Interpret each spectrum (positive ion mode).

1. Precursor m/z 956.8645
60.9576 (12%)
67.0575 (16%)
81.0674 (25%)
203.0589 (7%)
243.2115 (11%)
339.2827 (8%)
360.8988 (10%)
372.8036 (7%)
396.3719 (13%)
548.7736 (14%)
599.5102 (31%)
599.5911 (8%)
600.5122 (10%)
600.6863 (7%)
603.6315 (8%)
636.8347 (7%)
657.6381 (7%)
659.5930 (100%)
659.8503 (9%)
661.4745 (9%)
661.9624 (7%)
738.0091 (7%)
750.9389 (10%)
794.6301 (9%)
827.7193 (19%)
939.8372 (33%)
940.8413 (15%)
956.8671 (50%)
Ion formula C61H114NO6+; adduct and structure open. Likely class: Glycerolipids. Retention time: 691 s.
Annotated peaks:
  956.8671 C61H114NO6+ (precursor)
  939.8372 C61H111O6+ (NH3 lost)
  659.5930 C43H79O4+
  657.6381 C41H85O5+

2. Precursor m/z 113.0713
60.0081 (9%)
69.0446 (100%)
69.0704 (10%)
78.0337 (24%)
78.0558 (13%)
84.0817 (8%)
C5H9N2O+; most likely C5H8N2O as [M+H]+. No structure assigned. Retention time: 697 s.
Annotated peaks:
  78.0337 C5H4N+ (H2O + NH3 lost)
  69.0446 C3H5N2+ (C2H4O lost)
Ranked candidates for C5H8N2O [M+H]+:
  OCCn1ccnc1: 43%
  none of these: 57%

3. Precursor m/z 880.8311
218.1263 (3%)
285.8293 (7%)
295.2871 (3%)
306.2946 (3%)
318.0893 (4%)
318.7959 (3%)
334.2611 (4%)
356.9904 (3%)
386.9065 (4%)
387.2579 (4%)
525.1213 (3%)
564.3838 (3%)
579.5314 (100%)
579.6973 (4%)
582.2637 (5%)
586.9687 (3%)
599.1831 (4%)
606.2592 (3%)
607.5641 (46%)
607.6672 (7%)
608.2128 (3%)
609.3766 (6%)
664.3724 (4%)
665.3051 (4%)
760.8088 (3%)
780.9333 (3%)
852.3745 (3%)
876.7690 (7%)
triacylglycerol; TG 52:0; C55H106O6; [M+NH4]+. Retention time: 699 s.
Annotated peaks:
  607.5641 C39H75O4+
  579.5314 C37H71O4+

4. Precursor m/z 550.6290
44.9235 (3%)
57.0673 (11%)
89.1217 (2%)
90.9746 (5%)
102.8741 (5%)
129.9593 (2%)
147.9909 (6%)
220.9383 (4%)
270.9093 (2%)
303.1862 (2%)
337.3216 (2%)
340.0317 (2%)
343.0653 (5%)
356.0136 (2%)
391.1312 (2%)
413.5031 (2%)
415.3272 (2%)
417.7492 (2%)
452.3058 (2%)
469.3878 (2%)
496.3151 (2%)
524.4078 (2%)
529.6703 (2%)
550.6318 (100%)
Unassigned. Retention time: 702 s.

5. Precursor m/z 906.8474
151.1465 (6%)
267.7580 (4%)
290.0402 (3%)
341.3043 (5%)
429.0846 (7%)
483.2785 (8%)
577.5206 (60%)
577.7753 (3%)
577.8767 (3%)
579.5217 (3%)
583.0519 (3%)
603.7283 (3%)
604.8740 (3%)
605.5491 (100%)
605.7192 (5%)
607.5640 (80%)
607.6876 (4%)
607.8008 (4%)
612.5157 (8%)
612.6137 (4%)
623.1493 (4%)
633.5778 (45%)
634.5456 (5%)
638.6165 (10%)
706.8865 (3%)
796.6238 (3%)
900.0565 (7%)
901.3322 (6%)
Lipid: TG 54:1 (C57H108O6, [M+NH4]+). Retention time: 705 s.
Annotated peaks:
  633.5778 C41H77O4+
  612.5157 C36H70NO6+
  607.5640 C39H75O4+
  605.5491 C39H73O4+
  577.5206 C37H69O4+
  341.3043 C21H41O3+

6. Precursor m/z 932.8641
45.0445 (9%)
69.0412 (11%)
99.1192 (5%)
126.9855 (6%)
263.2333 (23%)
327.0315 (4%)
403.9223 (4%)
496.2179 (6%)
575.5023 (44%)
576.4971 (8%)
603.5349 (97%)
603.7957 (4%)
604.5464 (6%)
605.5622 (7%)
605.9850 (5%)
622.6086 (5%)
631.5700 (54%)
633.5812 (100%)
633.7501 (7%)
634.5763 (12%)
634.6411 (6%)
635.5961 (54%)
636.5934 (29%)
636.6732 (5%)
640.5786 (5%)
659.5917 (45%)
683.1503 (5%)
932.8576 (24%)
Ion formula C59H114NO6+; adduct and structure open. Likely class: Glycerolipids. Retention time: 705 s.
Annotated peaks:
  932.8576 C59H114NO6+ (precursor)
  636.5934 C40H78NO4+
  635.5961 C41H79O4+
  634.5763 C40H76NO4+
  633.5812 C41H77O4+
  603.5349 C39H71O4+
  576.4971 C36H66NO4+
  575.5023 C37H67O4+

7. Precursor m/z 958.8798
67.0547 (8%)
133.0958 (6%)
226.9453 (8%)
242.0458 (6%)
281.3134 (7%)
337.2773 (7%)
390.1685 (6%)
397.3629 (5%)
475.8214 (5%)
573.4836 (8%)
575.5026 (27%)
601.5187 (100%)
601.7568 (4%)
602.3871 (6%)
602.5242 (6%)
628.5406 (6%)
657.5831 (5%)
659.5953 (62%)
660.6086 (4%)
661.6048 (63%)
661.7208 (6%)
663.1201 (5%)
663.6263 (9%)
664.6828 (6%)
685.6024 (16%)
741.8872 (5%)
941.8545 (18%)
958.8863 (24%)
Lipid: TG 58:3 (C61H112O6, [M+NH4]+). Retention time: 707 s.
Annotated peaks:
  958.8863 C61H116NO6+ (precursor)
  941.8545 C61H113O6+ (NH3 lost)
  663.6263 C43H83O4+
  661.7208 C46H93O+
  659.5953 C43H79O4+
  657.5831 C43H77O4+
  601.5187 C39H69O4+
  575.5026 C37H67O4+
  573.4836 C37H65O4+
  67.0547 C5H7+

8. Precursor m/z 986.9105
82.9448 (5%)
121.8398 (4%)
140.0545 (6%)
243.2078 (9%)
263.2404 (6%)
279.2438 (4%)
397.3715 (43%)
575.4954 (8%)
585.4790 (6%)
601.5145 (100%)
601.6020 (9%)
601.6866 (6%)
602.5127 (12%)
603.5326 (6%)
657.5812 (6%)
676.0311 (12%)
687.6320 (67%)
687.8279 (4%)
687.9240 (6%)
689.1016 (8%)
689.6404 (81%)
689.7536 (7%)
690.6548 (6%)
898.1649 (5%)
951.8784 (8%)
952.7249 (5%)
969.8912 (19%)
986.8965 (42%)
[M+NH4]+ of TG 60:3, C63H116O6 (rule-based lipid annotation). Retention time: 717 s.
Annotated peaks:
  689.7536 C48H97O+
  689.6404 C45H85O4+
  657.5812 C43H77O4+
  603.5326 C39H71O4+
  602.5127 C38H68NO4+
  140.0545 C3H10NO5+

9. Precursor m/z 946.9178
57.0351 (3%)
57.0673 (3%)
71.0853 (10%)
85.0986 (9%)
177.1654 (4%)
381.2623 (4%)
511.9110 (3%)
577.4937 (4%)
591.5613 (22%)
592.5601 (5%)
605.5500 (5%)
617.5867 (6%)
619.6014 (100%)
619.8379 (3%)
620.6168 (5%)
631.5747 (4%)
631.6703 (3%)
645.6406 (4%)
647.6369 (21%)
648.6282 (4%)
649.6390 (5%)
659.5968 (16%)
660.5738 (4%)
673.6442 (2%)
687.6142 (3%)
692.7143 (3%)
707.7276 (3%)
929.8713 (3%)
C61H120NO5+; most likely C61H116O5 as [M+NH4]+. No structure assigned. Likely class: Glycerolipids. Retention time: 725 s.
Annotated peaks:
  619.6014 C41H79O3+
  617.5867 C41H77O3+
  605.5500 C39H73O4+
  71.0853 C5H11+

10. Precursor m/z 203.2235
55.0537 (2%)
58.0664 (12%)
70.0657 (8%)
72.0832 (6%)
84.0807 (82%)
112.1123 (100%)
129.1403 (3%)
Neutral formula C10H26N4 ([M+H]+); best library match Spermine, SMILES NCCCNCCCCNCCCN. (Organonitrogen compounds). Retention time: 759 s.
Annotated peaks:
  84.0807 C5H10N+
  70.0657 C4H8N+

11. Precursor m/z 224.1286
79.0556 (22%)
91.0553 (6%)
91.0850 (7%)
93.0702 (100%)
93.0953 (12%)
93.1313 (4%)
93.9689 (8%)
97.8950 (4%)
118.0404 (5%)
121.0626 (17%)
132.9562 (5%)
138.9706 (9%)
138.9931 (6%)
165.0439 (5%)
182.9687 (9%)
Ion formula C12H18NO3+; adduct and structure open. Retention time: 771 s.
Annotated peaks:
  93.0702 C7H9+

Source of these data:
Species: Mus musculus
Method: Q-TOF positive mode, MS/MS, CSH column
Data set: Metabolomics Workbench ST000321 - GNPS - Effects of LGG on current drinkers gut metabolism
Keywords: Metabolomics Workbench, ST000321, Metabolomics
